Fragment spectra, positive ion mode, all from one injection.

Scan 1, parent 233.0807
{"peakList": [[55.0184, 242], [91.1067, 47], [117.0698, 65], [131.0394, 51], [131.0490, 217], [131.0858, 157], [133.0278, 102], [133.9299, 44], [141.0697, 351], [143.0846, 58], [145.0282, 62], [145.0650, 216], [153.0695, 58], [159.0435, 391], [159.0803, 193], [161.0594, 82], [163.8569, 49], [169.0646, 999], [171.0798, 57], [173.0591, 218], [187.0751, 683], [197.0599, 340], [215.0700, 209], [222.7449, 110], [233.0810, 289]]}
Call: C13H13O4+; most likely C13H12O4 as [M+H]+. No structure assigned. (p = 0.95). Elutes at 146 s.
Possible structures for C13H12O4 [M+H]+ (probability): 0.08 O=C(O)CCCc1cc2ccccc2c(=O)o1 (in silico); 0.07 Pestalotioquinol D, C=C(C#Cc1cc(O)ccc1O)CCC(=O)O; 0.06 6,7-dihydroxy-2,3,4,6-tetrahydrobenzo[c]chromen-1-one, O=C1CCCC2=C1c1cccc(O)c1C(O)O2; 0.79 none of these
Peak formulas, by exact mass: 233.0810 = precursor; 215.0700 = C13H11O3+ (H2O lost); 197.0599 = C13H9O2+ (2 H2O lost); 187.0751 = C12H11O2+ (CH2O2 lost); 173.0591 = C11H9O2+ (C2H4O2 lost); 171.0798 = C12H11O+ (CH2O3 lost); 169.0646 = C12H9O+ (CH2O2 + H2O lost); 161.0594 = C10H9O2+ (C3H4O2 lost); 159.0803 = C11H11O+ (C2H2O3 lost); 159.0435 = C10H7O2+ (C3H6O2 lost); 153.0695 = C12H9+ (CH4O4 lost); 145.0650 = C10H9O+ (C3H4O3 lost); 145.0282 = C9H5O2+ (C4H8O2 lost); 141.0697 = C11H9+ (C2H4O4 lost); 133.0278 = C8H5O2+; 131.0858 = C10H11+; 131.0490 = C9H7O+; 117.0698 = C9H9+; 55.0184 = C3H3O+

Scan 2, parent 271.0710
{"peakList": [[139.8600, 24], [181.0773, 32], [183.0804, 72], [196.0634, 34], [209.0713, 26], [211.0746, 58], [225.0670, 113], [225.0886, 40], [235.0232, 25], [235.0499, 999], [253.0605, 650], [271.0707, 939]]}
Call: C14H11N2O4+; most likely C14H10N2O4 as [M+H]+. No structure assigned. Class: Diazanaphthalenes. (p = 0.99). Elutes at 162 s.
Possible structures for C14H10N2O4 [M+H]+ (probability): 0.21 5,10-dihydrophenazine-1,6-dicarboxylic acid, O=C(O)c1cccc2c1Nc1cccc(C(=O)O)c1N2; 0.05 O=C(O)c1cccc2nc3c(CO)ccc(O)c3nc12; 0.74 none of these
Peak formulas, by exact mass: 271.0707 = precursor; 253.0605 = C14H9N2O3+ (H2O lost); 225.0670 = C13H9N2O2+ (CH2O2 lost); 183.0804 = C13H11O+ (CN2O3 lost)

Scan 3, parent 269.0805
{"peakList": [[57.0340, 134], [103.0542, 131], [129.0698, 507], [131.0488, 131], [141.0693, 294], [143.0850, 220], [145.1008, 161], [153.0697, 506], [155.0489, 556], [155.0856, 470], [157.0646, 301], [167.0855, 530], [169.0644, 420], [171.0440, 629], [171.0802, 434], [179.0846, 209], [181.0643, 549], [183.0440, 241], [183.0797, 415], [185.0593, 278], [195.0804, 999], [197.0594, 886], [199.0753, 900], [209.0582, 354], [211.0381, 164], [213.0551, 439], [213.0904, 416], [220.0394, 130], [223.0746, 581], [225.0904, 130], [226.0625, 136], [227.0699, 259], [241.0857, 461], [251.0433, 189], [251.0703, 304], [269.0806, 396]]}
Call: The ion is C16H13O4+. (p = 1.00). Elutes at 147 s.
Peak formulas, by exact mass: 269.0806 = precursor; 251.0703 = C16H11O3+ (H2O lost); 241.0857 = C15H13O3+ (CO lost); 227.0699 = C14H11O3+ (C2H2O lost); 226.0625 = C14H10O3+•; 225.0904 = C15H13O2+ (CO2 lost); 223.0746 = C15H11O2+ (CH2O2 lost); 213.0904 = C14H13O2+ (C2O2 lost); 213.0551 = C13H9O3+ (C3H4O lost); 199.0753 = C13H11O2+ (C3H2O2 lost); 197.0594 = C13H9O2+ (C3H4O2 lost); 195.0804 = C14H11O+ (C2H2O3 lost); 185.0593 = C12H9O2+ (C4H4O2 lost); 183.0797 = C13H11O+ (C3H2O3 lost); 183.0440 = C12H7O2+ (C4H6O2 lost); 181.0643 = C13H9O+ (C3H4O3 lost); 171.0802 = C12H11O+ (C4H2O3 lost); 171.0440 = C11H7O2+ (C5H6O2 lost); 169.0644 = C12H9O+; 167.0855 = C13H11+; 157.0646 = C11H9O+; 155.0856 = C12H11+; 155.0489 = C11H7O+; 153.0697 = C12H9+; 141.0693 = C11H9+; 131.0488 = C9H7O+; 129.0698 = C10H9+; 103.0542 = C8H7+; 57.0340 = C3H5O+

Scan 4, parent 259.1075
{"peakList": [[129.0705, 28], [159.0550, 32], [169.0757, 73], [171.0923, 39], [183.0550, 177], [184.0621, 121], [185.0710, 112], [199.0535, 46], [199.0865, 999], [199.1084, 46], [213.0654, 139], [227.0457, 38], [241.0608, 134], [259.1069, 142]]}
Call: The ion is C14H15N2O3+. (p = 0.99). Elutes at 153 s.
Peak formulas, by exact mass: 259.1069 = precursor; 213.0654 = C12H9N2O2+ (C2H6O lost); 199.0865 = C12H11N2O+ (C2H4O2 lost); 185.0710 = C11H9N2O+ (C3H6O2 lost); 183.0550 = C11H7N2O+ (C3H8O2 lost); 169.0757 = C11H9N2+ (C3H6O3 lost)

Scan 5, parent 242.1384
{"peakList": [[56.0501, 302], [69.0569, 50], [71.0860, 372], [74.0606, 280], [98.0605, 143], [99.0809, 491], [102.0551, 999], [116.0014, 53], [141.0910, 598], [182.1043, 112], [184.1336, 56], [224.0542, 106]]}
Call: C12H20NO4+; most likely C12H19NO4 as [M+H]+. No structure assigned. Class: Carboxylic acids and derivatives. (p = 0.99). Elutes at 158 s.
Possible structures for C12H19NO4 [M+H]+ (probability): 0.27 3-oxo-C8-homoserine lactone, CCCCCC(=O)CC(=O)NC1CCOC1=O; 0.03 CCCCCC(=O)CC(=O)NC1C(=O)OC1C (in silico); 0.70 none of these
Peak formulas, by exact mass: 184.1336 = C10H18NO2+ (C2H2O2 lost); 141.0910 = C8H13O2+; 102.0551 = C4H8NO2+; 99.0809 = C6H11O+; 98.0605 = C5H8NO+; 74.0606 = C3H8NO+; 71.0860 = C5H11+; 56.0501 = C3H6N+

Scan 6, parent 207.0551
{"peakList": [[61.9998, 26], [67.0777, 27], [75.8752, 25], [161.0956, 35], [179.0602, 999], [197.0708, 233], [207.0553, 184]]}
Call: The ion is C13H7N2O+. (p = 1.00). Elutes at 151 s.
Possible structures for C13H8N2O2 [M+H-H2O]+ (probability): 0.30 phenazine-1-carboxylic acid, O=C(O)c1cccc2nc3ccccc3nc12; 0.70 none of these
Peak formulas, by exact mass: 207.0553 = precursor; 179.0602 = C12H7N2+ (CO lost)

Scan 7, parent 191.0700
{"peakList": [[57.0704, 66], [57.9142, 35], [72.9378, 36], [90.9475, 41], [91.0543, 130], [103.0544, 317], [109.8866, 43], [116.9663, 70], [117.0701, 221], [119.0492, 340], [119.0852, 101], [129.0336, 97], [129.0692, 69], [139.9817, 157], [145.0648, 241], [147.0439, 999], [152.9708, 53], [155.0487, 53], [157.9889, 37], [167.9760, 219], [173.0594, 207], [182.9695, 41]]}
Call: The ion is C11H11O3+. (p = 1.00). Elutes at 157 s.
Peak formulas, by exact mass: 173.0594 = C11H9O2+ (H2O lost); 155.0487 = C11H7O+ (2 H2O lost); 147.0439 = C9H7O2+ (C2H4O lost); 145.0648 = C10H9O+ (CH2O2 lost); 129.0692 = C10H9+ (CH2O3 lost); 129.0336 = C9H5O+ (C2H6O2 lost); 119.0852 = C9H11+ (C2O3 lost); 119.0492 = C8H7O+ (C3H4O2 lost); 117.0701 = C9H9+ (C2H2O3 lost); 103.0544 = C8H7+ (C3H4O3 lost); 91.0543 = C7H7+

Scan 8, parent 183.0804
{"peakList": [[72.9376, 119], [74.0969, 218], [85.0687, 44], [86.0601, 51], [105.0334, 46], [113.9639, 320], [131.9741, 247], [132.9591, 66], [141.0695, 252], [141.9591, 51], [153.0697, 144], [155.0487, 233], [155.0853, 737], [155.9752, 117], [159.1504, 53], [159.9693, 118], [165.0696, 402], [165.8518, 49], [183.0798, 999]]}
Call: The ion is C13H11O+. (p = 1.00). Elutes at 169 s.
Possible structures for C13H10O [M+H]+ (probability): 0.03 Fluorenol, OC1c2ccccc2-c2ccccc21; 0.03 1,3-dihydrocyclopenta[b]naphthalen-2-one, O=C1Cc2cc3ccccc3cc2C1; 0.03 1H-benzo[h]isochromene, C1=Cc2ccc3ccccc3c2CO1; 0.03 1,3-dihydrophenalen-2-one, O=C1Cc2cccc3cccc(c23)C1; 0.88 none of these
Peak formulas, by exact mass: 183.0798 = precursor; 165.0696 = C13H9+ (H2O lost); 155.0853 = C12H11+ (CO lost); 155.0487 = C11H7O+ (C2H4 lost); 153.0697 = C12H9+ (CH2O lost); 141.0695 = C11H9+ (C2H2O lost); 105.0334 = C7H5O+ (C6H6 lost)

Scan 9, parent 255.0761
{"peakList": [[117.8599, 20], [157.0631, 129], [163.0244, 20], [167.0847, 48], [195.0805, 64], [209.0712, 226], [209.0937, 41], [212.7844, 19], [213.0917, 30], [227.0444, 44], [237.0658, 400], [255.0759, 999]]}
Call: C14H11N2O3+; most likely C14H10N2O3 as [M+H]+. No structure assigned. (p = 0.91). Elutes at 161 s.
Possible structures for C14H10N2O3 [M+H]+ (probability): 0.22 6-(hydroxymethyl)phenazine-1-carboxylic acid, O=C(O)c1cccc2nc3c(CO)cccc3nc12; 0.78 none of these
Peak formulas, by exact mass: 255.0759 = precursor; 237.0658 = C14H9N2O2+ (H2O lost); 227.0444 = C12H7N2O3+ (C2H4 lost); 209.0712 = C13H9N2O+ (CH2O2 lost)

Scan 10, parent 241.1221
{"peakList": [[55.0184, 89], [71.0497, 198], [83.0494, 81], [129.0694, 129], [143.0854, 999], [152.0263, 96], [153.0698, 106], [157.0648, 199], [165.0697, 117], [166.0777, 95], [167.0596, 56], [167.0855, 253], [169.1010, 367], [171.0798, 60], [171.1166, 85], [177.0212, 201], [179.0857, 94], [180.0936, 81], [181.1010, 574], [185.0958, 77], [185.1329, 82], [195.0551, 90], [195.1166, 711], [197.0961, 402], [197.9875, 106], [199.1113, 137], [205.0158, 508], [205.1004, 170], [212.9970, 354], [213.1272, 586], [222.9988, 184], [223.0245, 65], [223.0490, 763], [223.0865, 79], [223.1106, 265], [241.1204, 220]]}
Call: The ion is C16H17O2+. (p = 1.00). Elutes at 168 s.
Peak formulas, by exact mass: 241.1204 = precursor; 213.1272 = C15H17O+ (CO lost); 205.1004 = C16H13+ (2 H2O lost); 199.1113 = C14H15O+ (C2H2O lost); 197.0961 = C14H13O+ (C2H4O lost); 195.1166 = C15H15+ (CH2O2 lost); 185.1329 = C14H17+ (C2O2 lost); 185.0958 = C13H13O+ (C3H4O lost); 181.1010 = C14H13+ (C2H4O2 lost); 179.0857 = C14H11+ (C2H6O2 lost); 171.1166 = C13H15+ (C3H2O2 lost); 171.0798 = C12H11O+ (C4H6O lost); 169.1010 = C13H13+ (C3H4O2 lost); 167.0855 = C13H11+ (C3H6O2 lost); 165.0697 = C13H9+ (C3H8O2 lost); 157.0648 = C11H9O+ (C5H8O lost); 153.0698 = C12H9+ (C4H8O2 lost); 143.0854 = C11H11+ (C5H6O2 lost); 129.0694 = C10H9+; 83.0494 = C5H7O+; 71.0497 = C4H7O+; 55.0184 = C3H3O+

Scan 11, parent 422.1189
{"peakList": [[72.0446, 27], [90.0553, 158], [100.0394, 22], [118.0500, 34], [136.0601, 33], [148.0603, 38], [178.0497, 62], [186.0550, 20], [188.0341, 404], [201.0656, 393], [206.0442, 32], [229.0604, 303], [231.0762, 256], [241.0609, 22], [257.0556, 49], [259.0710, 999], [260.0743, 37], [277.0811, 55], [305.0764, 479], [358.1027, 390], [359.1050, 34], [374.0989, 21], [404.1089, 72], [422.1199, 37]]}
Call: C18H20N3O9+; most likely C18H19N3O9 as [M+H]+. No structure assigned. (p = 0.72). Elutes at 163 s.
Peak formulas, by exact mass: 422.1199 = precursor; 404.1089 = C18H18N3O8+ (H2O lost); 358.1027 = C17H16N3O6+ (CH2O2 + H2O lost); 305.0764 = C14H13N2O6+; 259.0710 = C13H11N2O4+; 257.0556 = C13H9N2O4+; 231.0762 = C12H11N2O3+; 229.0604 = C12H9N2O3+; 201.0656 = C11H9N2O2+; 188.0341 = C10H6NO3+; 178.0497 = C9H8NO3+; 90.0553 = C3H8NO2+

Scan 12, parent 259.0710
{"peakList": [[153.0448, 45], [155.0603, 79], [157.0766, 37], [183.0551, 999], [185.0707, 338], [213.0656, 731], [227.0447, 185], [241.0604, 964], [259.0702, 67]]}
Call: The ion is C13H11N2O4+. (p = 1.00). Elutes at 150 s.
Peak formulas, by exact mass: 259.0702 = precursor; 241.0604 = C13H9N2O3+ (H2O lost); 227.0447 = C12H7N2O3+ (CH4O lost); 213.0656 = C12H9N2O2+ (CH2O2 lost); 185.0707 = C11H9N2O+ (C2H2O3 lost); 183.0551 = C11H7N2O+ (C2H4O3 lost); 155.0603 = C10H7N2+

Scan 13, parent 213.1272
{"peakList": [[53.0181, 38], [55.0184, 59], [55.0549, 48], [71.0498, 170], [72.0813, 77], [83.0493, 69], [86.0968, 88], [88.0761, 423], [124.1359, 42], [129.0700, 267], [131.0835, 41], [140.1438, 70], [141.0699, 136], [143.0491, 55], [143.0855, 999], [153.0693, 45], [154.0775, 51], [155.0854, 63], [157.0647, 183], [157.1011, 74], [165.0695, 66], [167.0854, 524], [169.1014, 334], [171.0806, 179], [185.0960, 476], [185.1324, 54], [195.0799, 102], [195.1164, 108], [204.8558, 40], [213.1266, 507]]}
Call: The ion is C15H17O+. (p = 1.00) Co-elutes with scan 10, which gives this ion as a fragment: possibly formed in the source. Elutes at 169 s.
Peak formulas, by exact mass: 213.1266 = precursor; 195.1164 = C15H15+ (H2O lost); 185.1324 = C14H17+ (CO lost); 185.0960 = C13H13O+ (C2H4 lost); 171.0806 = C12H11O+ (C3H6 lost); 169.1014 = C13H13+ (C2H4O lost); 167.0854 = C13H11+ (C2H6O lost); 165.0695 = C13H9+ (C2H8O lost); 157.1011 = C12H13+ (C3H4O lost); 157.0647 = C11H9O+ (C4H8 lost); 155.0854 = C12H11+ (C3H6O lost); 153.0693 = C12H9+ (C3H8O lost); 143.0855 = C11H11+ (C4H6O lost); 143.0491 = C10H7O+ (C5H10 lost); 141.0699 = C11H9+ (C4H8O lost); 129.0700 = C10H9+ (C5H8O lost); 83.0493 = C5H7O+; 71.0498 = C4H7O+; 55.0549 = C4H7+; 55.0184 = C3H3O+

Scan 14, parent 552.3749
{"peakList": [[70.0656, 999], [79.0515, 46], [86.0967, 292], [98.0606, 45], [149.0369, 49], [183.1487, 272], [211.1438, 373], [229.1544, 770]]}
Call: The ion is C28H50N5O6+. Class: Carboxylic acids and derivatives. (p = 1.00). Elutes at 154 s.
Peak formulas, by exact mass: 229.1544 = C11H21N2O3+; 211.1438 = C11H19N2O2+; 183.1487 = C10H19N2O+; 98.0606 = C5H8NO+; 86.0967 = C5H12N+; 70.0656 = C4H8N+

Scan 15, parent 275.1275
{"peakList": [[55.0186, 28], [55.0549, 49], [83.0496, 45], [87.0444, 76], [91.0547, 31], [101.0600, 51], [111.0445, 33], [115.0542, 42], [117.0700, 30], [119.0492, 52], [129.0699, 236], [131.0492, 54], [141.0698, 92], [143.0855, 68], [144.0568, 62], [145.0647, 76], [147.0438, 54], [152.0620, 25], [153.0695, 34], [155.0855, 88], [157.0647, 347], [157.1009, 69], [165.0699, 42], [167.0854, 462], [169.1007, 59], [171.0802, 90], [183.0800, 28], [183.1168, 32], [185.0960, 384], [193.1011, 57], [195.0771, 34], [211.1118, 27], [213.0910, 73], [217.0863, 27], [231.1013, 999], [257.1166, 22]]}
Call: The ion is C16H19O4+. (p = 0.99). Elutes at 167 s.
Peak formulas, by exact mass: 231.1013 = C14H15O3+ (C2H4O lost); 213.0910 = C14H13O2+ (C2H6O2 lost); 193.1011 = C15H13+ (CH6O4 lost); 185.0960 = C13H13O+ (C3H6O3 lost); 171.0802 = C12H11O+; 169.1007 = C13H13+; 167.0854 = C13H11+; 165.0699 = C13H9+; 157.1009 = C12H13+; 157.0647 = C11H9O+; 155.0855 = C12H11+; 147.0438 = C9H7O2+; 145.0647 = C10H9O+; 143.0855 = C11H11+; 141.0698 = C11H9+; 131.0492 = C9H7O+; 129.0699 = C10H9+; 119.0492 = C8H7O+; 115.0542 = C9H7+; 101.0600 = C5H9O2+; 87.0444 = C4H7O2+; 83.0496 = C5H7O+; 55.0549 = C4H7+

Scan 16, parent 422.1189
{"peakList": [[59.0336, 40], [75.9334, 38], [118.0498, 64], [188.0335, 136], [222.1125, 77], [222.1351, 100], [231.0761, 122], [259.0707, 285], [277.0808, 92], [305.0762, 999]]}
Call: Unknown. Elutes at 148 s.

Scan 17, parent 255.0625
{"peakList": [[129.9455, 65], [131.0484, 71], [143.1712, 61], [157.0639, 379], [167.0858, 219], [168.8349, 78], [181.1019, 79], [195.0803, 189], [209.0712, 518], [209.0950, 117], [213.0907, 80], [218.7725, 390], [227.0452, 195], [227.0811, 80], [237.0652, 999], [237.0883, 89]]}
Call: Not annotated. Elutes at 161 s.

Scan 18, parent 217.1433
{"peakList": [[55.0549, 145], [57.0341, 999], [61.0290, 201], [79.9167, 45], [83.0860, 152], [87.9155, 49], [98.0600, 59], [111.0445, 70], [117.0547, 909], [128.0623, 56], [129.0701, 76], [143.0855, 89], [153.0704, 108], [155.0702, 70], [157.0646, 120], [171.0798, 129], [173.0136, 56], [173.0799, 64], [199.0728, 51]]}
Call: C11H21O4+; most likely C11H20O4 as [M+H]+. No structure assigned. (p = 0.91). Elutes at 150 s.
Peak formulas, by exact mass: 155.0702 = C8H11O3+ (C3H10O lost); 129.0701 = C10H9+ (CH12O4 lost); 117.0547 = C5H9O3+; 111.0445 = C6H7O2+; 83.0860 = C6H11+; 61.0290 = C2H5O2+; 57.0341 = C3H5O+; 55.0549 = C4H7+

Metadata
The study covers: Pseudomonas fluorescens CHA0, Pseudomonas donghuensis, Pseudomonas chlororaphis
MS platform: Q Exactive HF
Study design: Three plant-growth-promoting Pseudomonas strains and their Tn5 mutants were extracted with dichloromethane and profiled by LC-MS/MS. The design compares mutants with wild types to identify metabolites controlled by the GacS/GacA two-component system.
Preparation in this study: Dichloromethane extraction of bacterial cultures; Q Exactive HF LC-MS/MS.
Extract: dichloromethane
Title: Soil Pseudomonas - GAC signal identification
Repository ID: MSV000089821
